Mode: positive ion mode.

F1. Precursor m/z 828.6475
m/z: 184.0732 Int.: 33 = C5H15NO4P+ | m/z: 643.5646 Int.: 1 | m/z: 670.5461 Int.: 2 | m/z: 687.6282 Int.: 100 = C45H83O4+ | m/z: 768.5129 Int.: 5 | m/z: 768.5721 Int.: 2 | m/z: 810.6849 Int.: 5
What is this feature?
Composition C47H91NO8P+; not identified further. Likely class: Glycerophospholipids. tR 505 s.

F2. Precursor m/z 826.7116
m/z: 184.0724 Int.: 2 | m/z: 264.2691 Int.: 4 | m/z: 266.2832 Int.: 1 | m/z: 278.2837 Int.: 15 = C19H36N+ | m/z: 292.3015 Int.: 3 | m/z: 296.2917 Int.: 1 | m/z: 616.6440 Int.: 2 | m/z: 628.6370 Int.: 14 = C43H82NO+ | m/z: 630.6513 Int.: 3 | m/z: 646.6487 Int.: 48 = C43H84NO2+ | m/z: 664.6588 Int.: 7 = C43H86NO3+ | m/z: 685.6116 Int.: 1 | m/z: 767.6060 Int.: 1 | m/z: 808.7038 Int.: 100 = C49H94NO7+ | m/z: 826.7068 Int.: 83 = precursor
Which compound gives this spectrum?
C49H96NO8+; most likely C49H95NO8 as [M+H]+. No structure assigned. Likely class: Sphingolipids. tR 512 s.

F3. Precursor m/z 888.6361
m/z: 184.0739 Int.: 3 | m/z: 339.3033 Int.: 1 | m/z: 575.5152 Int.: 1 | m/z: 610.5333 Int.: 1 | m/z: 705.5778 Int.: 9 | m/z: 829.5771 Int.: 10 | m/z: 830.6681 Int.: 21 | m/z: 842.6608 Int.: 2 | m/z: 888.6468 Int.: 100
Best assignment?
Not annotated. tR 467 s.

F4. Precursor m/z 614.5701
m/z: 239.2355 Int.: 1 | m/z: 299.2608 Int.: 2 | m/z: 313.2741 Int.: 38 = C19H37O3+ | m/z: 314.2758 Int.: 2 | m/z: 327.2890 Int.: 20 = C20H39O3+ | m/z: 340.2904 Int.: 1 | m/z: 341.3059 Int.: 37 = C21H41O3+ | m/z: 355.3187 Int.: 1 | m/z: 579.5354 Int.: 100 = C37H71O4+ | m/z: 597.5450 Int.: 7 = C37H73O5+ | m/z: 614.5718 Int.: 39 = precursor
Best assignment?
Fragments are those of a diacylglycerol. Mass fits DG 34:0, C37H72O5, as [M+NH4]+. tR 498 s.

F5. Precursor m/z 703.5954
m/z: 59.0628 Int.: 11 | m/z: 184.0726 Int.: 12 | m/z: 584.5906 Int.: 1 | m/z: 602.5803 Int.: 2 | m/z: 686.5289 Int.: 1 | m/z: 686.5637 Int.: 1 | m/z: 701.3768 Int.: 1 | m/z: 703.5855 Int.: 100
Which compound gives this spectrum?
Not annotated. tR 479 s.

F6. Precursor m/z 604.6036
m/z: 224.2363 Int.: 2 = C15H30N+ | m/z: 236.2374 Int.: 20 = C16H30N+ | m/z: 250.2542 Int.: 2 = C17H32N+ | m/z: 252.2686 Int.: 4 = C17H34N+ | m/z: 254.2475 Int.: 3 = C16H32NO+ | m/z: 264.2689 Int.: 39 = C18H34N+ | m/z: 282.2781 Int.: 7 = C18H36NO+ | m/z: 340.3575 Int.: 2 | m/z: 368.3918 Int.: 1 | m/z: 574.5958 Int.: 3 | m/z: 586.5911 Int.: 12 = C40H76NO+ | m/z: 602.6604 Int.: 1 | m/z: 602.6992 Int.: 1 | m/z: 604.6022 Int.: 100 = precursor
Annotation?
Composition C40H78NO2+; not identified further. Likely class: Sphingolipids. tR 508 s.

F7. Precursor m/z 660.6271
m/z: 262.2528 Int.: 4 = C18H32N+ | m/z: 264.2700 Int.: 2 | m/z: 276.2686 Int.: 30 = C19H34N+ | m/z: 278.2863 Int.: 1 | m/z: 294.2800 Int.: 5 = C19H36NO+ | m/z: 612.6086 Int.: 2 | m/z: 624.6038 Int.: 16 = C43H78NO+ | m/z: 642.6172 Int.: 100 = C43H80NO2+ | m/z: 660.6251 Int.: 51 = precursor
What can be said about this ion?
C43H82NO3+; most likely C43H81NO3 as [M+H]+. No structure assigned. Likely class: Sphingolipids. tR 503 s.

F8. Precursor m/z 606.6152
m/z: 266.2839 Int.: 21 = C18H36N+ | m/z: 284.2967 Int.: 3 | m/z: 340.3582 Int.: 8 = C22H46NO+ | m/z: 588.6064 Int.: 28 = C40H78NO+ | m/z: 606.6165 Int.: 100 = precursor
Which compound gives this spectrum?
Composition C40H80NO2+; not identified further. Likely class: Sphingolipids. tR 516 s.
Ranked candidates for C40H79NO2 [M+H]+: 0.43 N-[(E,2S,3R)-3-hydroxyoctadec-4-en-2-yl]docosanamide, CCCCCCCCCCCCCC=CC(O)C(C)NC(=O)CCCCCCCCCCCCCCCCCCCCC; 0.03 CCCCCCCCCCCCCC=CC(O)CCNC(=O)CCCCCCCCCCCCCCCCCCCCC (in silico); 0.03 CCCCCCCCCCCCCC=CCC(CO)NC(=O)CCCCCCCCCCCCCCCCCCCCC (in silico); 0.51 none of these

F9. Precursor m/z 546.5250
m/z: 82.0669 Int.: 1 | m/z: 247.1982 Int.: 1 | m/z: 250.2580 Int.: 1 | m/z: 252.2669 Int.: 4 = C17H34N+ | m/z: 262.2533 Int.: 16 = C18H32N+ | m/z: 264.2687 Int.: 41 = C18H34N+ | m/z: 265.2559 Int.: 1 | m/z: 282.2772 Int.: 5 | m/z: 291.2403 Int.: 1 | m/z: 403.2237 Int.: 1 | m/z: 485.3631 Int.: 1 | m/z: 516.5211 Int.: 2 | m/z: 528.4982 Int.: 3 | m/z: 528.5220 Int.: 4 | m/z: 529.3719 Int.: 8 | m/z: 529.5014 Int.: 1 | m/z: 544.7847 Int.: 3 | m/z: 546.5222 Int.: 100 = precursor
Identity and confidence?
Lipid: Cer 36:2;O2 (C36H69NO3, [M+H-H2O]+). tR 503 s.

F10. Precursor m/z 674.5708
m/z: 171.1185 Int.: 1 | m/z: 217.1903 Int.: 2 | m/z: 271.2473 Int.: 2 | m/z: 283.2402 Int.: 4 = C21H31+ | m/z: 295.2396 Int.: 3 | m/z: 301.2524 Int.: 7 = C21H33O+ | m/z: 313.2549 Int.: 2 | m/z: 325.2776 Int.: 3 | m/z: 327.2897 Int.: 19 = C20H39O3+ | m/z: 339.2890 Int.: 64 = C21H39O3+ | m/z: 341.3035 Int.: 2 | m/z: 351.2859 Int.: 2 | m/z: 353.3041 Int.: 2 | m/z: 355.3191 Int.: 2 | m/z: 375.2904 Int.: 8 = C24H39O3+ | m/z: 387.2824 Int.: 4 | m/z: 389.3080 Int.: 1 | m/z: 639.5341 Int.: 25 = C42H71O4+ | m/z: 656.6255 Int.: 2 | m/z: 656.6509 Int.: 2 | m/z: 657.5469 Int.: 24 = C42H73O5+ | m/z: 674.5749 Int.: 100 = precursor
Best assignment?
[M+NH4]+ of DG 18:1_21:4, C42H72O5 (rule-based lipid annotation). Double-bond positions are not determined. tR 478 s.

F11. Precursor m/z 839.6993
m/z: 184.0733 Int.: 12 = C5H15NO4P+ | m/z: 654.6174 Int.: 1 = C44H80NO2+ | m/z: 655.6155 Int.: 1 | m/z: 656.6196 Int.: 4 | m/z: 779.6130 Int.: 2 | m/z: 780.6136 Int.: 11 | m/z: 821.6899 Int.: 1 = C49H94N2O5P+ | m/z: 839.6914 Int.: 100 = precursor
Which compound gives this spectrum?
sphingomyelin; SM 44:3;O2; C49H95N2O6P; [M+H]+. tR 469 s.

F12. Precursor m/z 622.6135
m/z: 224.2369 Int.: 4 | m/z: 236.2373 Int.: 32 = C16H30N+ | m/z: 250.2519 Int.: 4 | m/z: 252.2688 Int.: 5 = C17H34N+ | m/z: 254.2477 Int.: 5 = C16H32NO+ | m/z: 264.2689 Int.: 43 = C18H34N+ | m/z: 282.2794 Int.: 9 = C18H36NO+ | m/z: 340.3555 Int.: 2 | m/z: 368.3888 Int.: 1 | m/z: 574.5902 Int.: 6 = C39H76NO+ | m/z: 586.5928 Int.: 21 = C40H76NO+ | m/z: 602.6724 Int.: 1 | m/z: 604.6014 Int.: 100 = C40H78NO2+ | m/z: 622.6125 Int.: 27 = precursor
Identity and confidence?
Level 3: Cer 40:1;O2 | C40H79NO3 | [M+H]+. Only the total of carbons and double bonds is known. tR 508 s.

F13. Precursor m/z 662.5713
m/z: 121.1015 Int.: 3 | m/z: 131.0857 Int.: 2 | m/z: 133.1015 Int.: 2 | m/z: 135.1168 Int.: 3 | m/z: 159.1167 Int.: 2 | m/z: 173.1327 Int.: 2 | m/z: 189.1638 Int.: 3 | m/z: 203.1795 Int.: 8 = C15H23+ | m/z: 205.1948 Int.: 6 = C15H25+ | m/z: 247.2414 Int.: 2 | m/z: 265.2531 Int.: 3 | m/z: 269.2273 Int.: 13 = C20H29+ | m/z: 271.2425 Int.: 14 = C20H31+ | m/z: 287.2377 Int.: 20 = C20H31O+ | m/z: 289.2529 Int.: 22 = C20H33O+ | m/z: 339.2892 Int.: 100 = C21H39O3+ | m/z: 341.3050 Int.: 88 = C21H41O3+ | m/z: 361.2746 Int.: 25 = C23H37O3+ | m/z: 363.2902 Int.: 28 = C23H39O3+ | m/z: 627.5345 Int.: 69 = C41H71O4+ | m/z: 645.5453 Int.: 36 = C41H73O5+ | m/z: 662.5711 Int.: 26 = precursor
Identity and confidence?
diacylglycerol; DG 38:4; C41H72O5; [M+NH4]+. tR 481 s.

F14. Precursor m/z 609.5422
m/z: 135.1161 Int.: 1 | m/z: 265.2483 Int.: 2 | m/z: 271.2637 Int.: 1 | m/z: 278.2840 Int.: 5 | m/z: 279.2867 Int.: 4 | m/z: 299.2606 Int.: 2 | m/z: 311.2587 Int.: 1 | m/z: 327.2889 Int.: 40 = C20H39O3+ | m/z: 339.2881 Int.: 32 = C21H39O3+ | m/z: 367.3246 Int.: 1 | m/z: 561.5848 Int.: 1 | m/z: 573.5864 Int.: 1 | m/z: 574.4747 Int.: 1 | m/z: 589.7083 Int.: 1 | m/z: 591.5343 Int.: 100 = C38H71O4+ | m/z: 592.5164 Int.: 1 | m/z: 609.5482 Int.: 34 = precursor
Which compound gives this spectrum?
C38H73O5+; most likely C38H72O5 as [M+H]+. No structure assigned. Likely class: Glycerolipids. tR 488 s.

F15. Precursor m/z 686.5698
m/z: 121.1026 Int.: 1 | m/z: 135.1174 Int.: 1 | m/z: 203.1794 Int.: 1 | m/z: 229.1940 Int.: 2 | m/z: 269.2274 Int.: 2 | m/z: 271.2419 Int.: 2 | m/z: 287.2354 Int.: 2 | m/z: 295.2430 Int.: 6 = C22H31+ | m/z: 313.2537 Int.: 16 = C22H33O+ | m/z: 337.2748 Int.: 2 | m/z: 339.2894 Int.: 98 = C21H39O3+ | m/z: 341.3061 Int.: 2 | m/z: 361.2741 Int.: 3 | m/z: 363.2889 Int.: 4 | m/z: 365.3030 Int.: 12 = C23H41O3+ | m/z: 367.3226 Int.: 1 | m/z: 387.2868 Int.: 17 = C25H39O3+ | m/z: 413.3043 Int.: 2 | m/z: 651.5338 Int.: 19 = C43H71O4+ | m/z: 669.5436 Int.: 36 = C43H73O5+ | m/z: 684.3705 Int.: 1 | m/z: 686.5714 Int.: 100 = precursor
What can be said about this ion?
[M+NH4]+ of DG 18:1_22:5, C43H72O5 (rule-based lipid annotation). tR 468 s.

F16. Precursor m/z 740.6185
m/z: 121.1022 Int.: 1 | m/z: 149.1317 Int.: 1 | m/z: 311.2602 Int.: 1 | m/z: 313.2625 Int.: 1 | m/z: 339.2887 Int.: 13 = C21H39O3+ | m/z: 341.2903 Int.: 1 | m/z: 365.3039 Int.: 4 = C23H41O3+ | m/z: 367.3036 Int.: 6 | m/z: 389.3055 Int.: 2 = C25H41O3+ | m/z: 391.3161 Int.: 1 | m/z: 413.3096 Int.: 1 | m/z: 415.3228 Int.: 1 | m/z: 423.3648 Int.: 1 | m/z: 441.3385 Int.: 10 = C29H45O3+ | m/z: 443.3437 Int.: 1 | m/z: 467.3669 Int.: 4 | m/z: 551.4948 Int.: 1 | m/z: 599.5030 Int.: 8 = C39H67O4+ | m/z: 658.5462 Int.: 9 | m/z: 705.5799 Int.: 22 = C47H77O4+ | m/z: 723.5896 Int.: 38 = C47H79O5+ | m/z: 740.6158 Int.: 100 = precursor
Which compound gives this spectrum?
Fragments are those of a diacylglycerol. Mass fits DG 18:1_26:6, C47H78O5, as [M+NH4]+. tR 496 s.

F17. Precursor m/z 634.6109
m/z: 236.2367 Int.: 2 | m/z: 238.2543 Int.: 2 | m/z: 250.2530 Int.: 23 = C17H32N+ | m/z: 262.2527 Int.: 16 = C18H32N+ | m/z: 264.2685 Int.: 2 | m/z: 268.2643 Int.: 3 | m/z: 276.2693 Int.: 1 | m/z: 280.2652 Int.: 2 | m/z: 586.5912 Int.: 3 | m/z: 598.5924 Int.: 11 = C41H76NO+ | m/z: 616.6025 Int.: 100 = C41H78NO2+ | m/z: 617.4259 Int.: 1 | m/z: 634.6125 Int.: 35 = precursor
Identity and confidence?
C41H80NO3+; most likely C41H79NO3 as [M+H]+. No structure assigned. tR 498 s.

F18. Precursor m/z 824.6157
m/z: 184.0726 Int.: 1 | m/z: 278.2840 Int.: 13 = C19H36N+ | m/z: 296.2922 Int.: 2 | m/z: 397.3678 Int.: 9 = C25H49O3+ | m/z: 619.6025 Int.: 1 | m/z: 626.6195 Int.: 8 | m/z: 628.6443 Int.: 2 | m/z: 641.5911 Int.: 1 | m/z: 644.6339 Int.: 27 = C43H82NO2+ | m/z: 662.6411 Int.: 4 | m/z: 683.5968 Int.: 100 = C45H79O4+ | m/z: 765.5719 Int.: 11 | m/z: 806.6871 Int.: 57
Identity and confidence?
phosphatidylethanolamine; PE 42:4; C47H86NO8P; [M+H]+. tR 483 s.

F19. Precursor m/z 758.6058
m/z: 184.0728 Int.: 8 = C5H15NO4P+ | m/z: 311.2580 Int.: 4 = C19H35O3+ | m/z: 322.3469 Int.: 1 | m/z: 335.3307 Int.: 1 | m/z: 339.2892 Int.: 25 = C21H39O3+ | m/z: 420.3239 Int.: 14 = C22H47NO4P+ | m/z: 448.3564 Int.: 4 = C24H51NO4P+ | m/z: 462.2997 Int.: 2 = C23H45NO6P+ | m/z: 494.3630 Int.: 1 | m/z: 617.5840 Int.: 9 = C41H77O3+ | m/z: 740.6050 Int.: 1 | m/z: 758.5945 Int.: 100
Identity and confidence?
Composition C43H85NO7P+; not identified further. Likely class: Glycerophospholipids. tR 491 s.

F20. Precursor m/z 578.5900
m/z: 95.0870 Int.: 1 | m/z: 109.0993 Int.: 2 | m/z: 121.0980 Int.: 1 | m/z: 135.1138 Int.: 1 | m/z: 266.2836 Int.: 23 = C18H36N+ | m/z: 268.3010 Int.: 2 = C18H38N+ | m/z: 284.2956 Int.: 5 = C18H38NO+ | m/z: 294.3276 Int.: 1 | m/z: 312.3246 Int.: 7 = C20H42NO+ | m/z: 560.5733 Int.: 28 = C38H74NO+ | m/z: 561.4675 Int.: 1 | m/z: 561.4993 Int.: 1 | m/z: 578.5837 Int.: 100 = precursor
What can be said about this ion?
Composition C38H76NO2+; not identified further. tR 488 s.
Ranked candidates for C38H75NO2 [M+H]+: 0.30 N-[(E,2S,3R)-3-hydroxyoctadec-4-en-2-yl]icosanamide, CCCCCCCCCCCCCC=CC(O)C(C)NC(=O)CCCCCCCCCCCCCCCCCCC; 0.05 N-[(E,2R)-1-hydroxyoctadec-4-en-2-yl]icosanamide, CCCCCCCCCCCCCC=CCC(CO)NC(=O)CCCCCCCCCCCCCCCCCCC; 0.65 none of these

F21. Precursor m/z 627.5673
m/z: 253.2484 Int.: 1 | m/z: 264.2717 Int.: 2 | m/z: 265.2478 Int.: 1 | m/z: 301.2653 Int.: 2 | m/z: 312.2652 Int.: 2 | m/z: 325.2718 Int.: 7 = C20H37O3+ | m/z: 326.2780 Int.: 19 | m/z: 327.2802 Int.: 20 = C22H35N2+ | m/z: 328.2859 Int.: 12 = C19H38NO3+ | m/z: 329.2906 Int.: 3 | m/z: 339.2871 Int.: 7 = C21H39O3+ | m/z: 340.2921 Int.: 23 | m/z: 341.2957 Int.: 24 = C23H37N2+ | m/z: 342.3010 Int.: 14 = C20H40NO3+ | m/z: 356.3159 Int.: 2 | m/z: 590.5197 Int.: 6 | m/z: 591.5277 Int.: 4 | m/z: 592.5298 Int.: 100 = C37H70NO4+ | m/z: 609.5115 Int.: 1 | m/z: 609.5783 Int.: 2 | m/z: 610.5394 Int.: 9 = C37H72NO5+ | m/z: 610.5719 Int.: 1
Best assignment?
Composition C37H75N2O5+; not identified further. This ion alone may not settle the call. tR 467 s.

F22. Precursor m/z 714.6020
m/z: 135.1159 Int.: 1 | m/z: 217.1935 Int.: 1 | m/z: 241.1928 Int.: 1 | m/z: 243.2106 Int.: 2 | m/z: 257.2277 Int.: 2 | m/z: 265.2513 Int.: 1 | m/z: 313.2713 Int.: 2 | m/z: 323.2751 Int.: 5 = C24H35+ | m/z: 337.2728 Int.: 4 = C21H37O3+ | m/z: 339.2890 Int.: 40 = C21H39O3+ | m/z: 341.2819 Int.: 9 = C24H37O+ | m/z: 363.2905 Int.: 1 | m/z: 365.3040 Int.: 2 | m/z: 389.3023 Int.: 1 | m/z: 391.3241 Int.: 2 | m/z: 415.3163 Int.: 17 | m/z: 417.3327 Int.: 2 | m/z: 441.3358 Int.: 1 | m/z: 632.5314 Int.: 2 | m/z: 679.5639 Int.: 38 = C45H75O4+ | m/z: 697.5768 Int.: 63 = C45H77O5+ | m/z: 714.6037 Int.: 100 = precursor
What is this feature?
C45H80NO5+; most likely C45H76O5 as [M+NH4]+. No structure assigned. Likely class: Glycerolipids. tR 491 s.

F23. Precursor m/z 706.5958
m/z: 59.0632 Int.: 4 | m/z: 145.0846 Int.: 1 | m/z: 184.0729 Int.: 2 | m/z: 245.2287 Int.: 2 | m/z: 263.2366 Int.: 2 = C18H31O+ | m/z: 265.2503 Int.: 1 | m/z: 291.2681 Int.: 1 | m/z: 339.2841 Int.: 1 | m/z: 381.3009 Int.: 5 = C23H41O4+ | m/z: 407.3138 Int.: 17 = C25H43O4+ | m/z: 409.3313 Int.: 40 = C25H45O4+ | m/z: 435.3469 Int.: 5 = C27H47O4+ | m/z: 437.3647 Int.: 2 = C27H49O4+ | m/z: 545.4579 Int.: 1 | m/z: 580.3687 Int.: 1 | m/z: 601.5197 Int.: 25 = C39H69O4+ | m/z: 629.5472 Int.: 1 | m/z: 630.6281 Int.: 1 | m/z: 671.5676 Int.: 2 | m/z: 689.5735 Int.: 3 = C43H77O6+ | m/z: 689.6048 Int.: 1 | m/z: 706.5994 Int.: 100 = precursor
Identity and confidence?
Best ion formula, uncertain: C43H80NO6+. tR 519 s.

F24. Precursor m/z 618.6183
m/z: 236.2365 Int.: 2 = C16H30N+ | m/z: 238.2538 Int.: 3 = C16H32N+ | m/z: 250.2533 Int.: 28 = C17H32N+ | m/z: 252.2658 Int.: 2 | m/z: 264.2673 Int.: 9 = C18H34N+ | m/z: 268.2637 Int.: 4 = C17H34NO+ | m/z: 278.2793 Int.: 1 | m/z: 282.2794 Int.: 1 = C18H36NO+ | m/z: 368.3871 Int.: 1 = C24H50NO+ | m/z: 588.6035 Int.: 2 | m/z: 600.6085 Int.: 12 = C41H78NO+ | m/z: 618.6185 Int.: 100 = precursor
Best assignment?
Composition C41H80NO2+; not identified further. Likely class: Sphingolipids. tR 524 s.

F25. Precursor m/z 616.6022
m/z: 236.2371 Int.: 1 = C16H30N+ | m/z: 238.2532 Int.: 2 = C16H32N+ | m/z: 250.2530 Int.: 22 = C17H32N+ | m/z: 262.2528 Int.: 9 = C18H32N+ | m/z: 264.2673 Int.: 2 = C18H34N+ | m/z: 268.2651 Int.: 3 | m/z: 276.2649 Int.: 1 | m/z: 280.2637 Int.: 1 = C18H34NO+ | m/z: 313.2755 Int.: 2 | m/z: 314.2761 Int.: 5 | m/z: 315.2812 Int.: 2 | m/z: 328.2898 Int.: 2 | m/z: 329.2984 Int.: 1 | m/z: 341.3076 Int.: 3 | m/z: 342.3064 Int.: 3 | m/z: 343.3086 Int.: 2 | m/z: 580.5425 Int.: 1 | m/z: 581.5386 Int.: 19 | m/z: 586.5708 Int.: 1 | m/z: 598.5901 Int.: 12 = C41H76NO+ | m/z: 599.5544 Int.: 2 | m/z: 616.6021 Int.: 100 = precursor
What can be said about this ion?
C41H78NO2+; most likely C41H79NO3 as [M+H-H2O]+. No structure assigned. Likely class: Sphingolipids. tR 498 s.

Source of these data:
Sample origin: Homo sapiens
Time: 24 h
Method: positive mode QTOF lipidomics
Genotype: empty vector control
Material: cultured hepatoma cells
Medium: delipidated serum DMEM
Treatment: oleic acid 200 uM
Strain: HuH-7 Lok
Project: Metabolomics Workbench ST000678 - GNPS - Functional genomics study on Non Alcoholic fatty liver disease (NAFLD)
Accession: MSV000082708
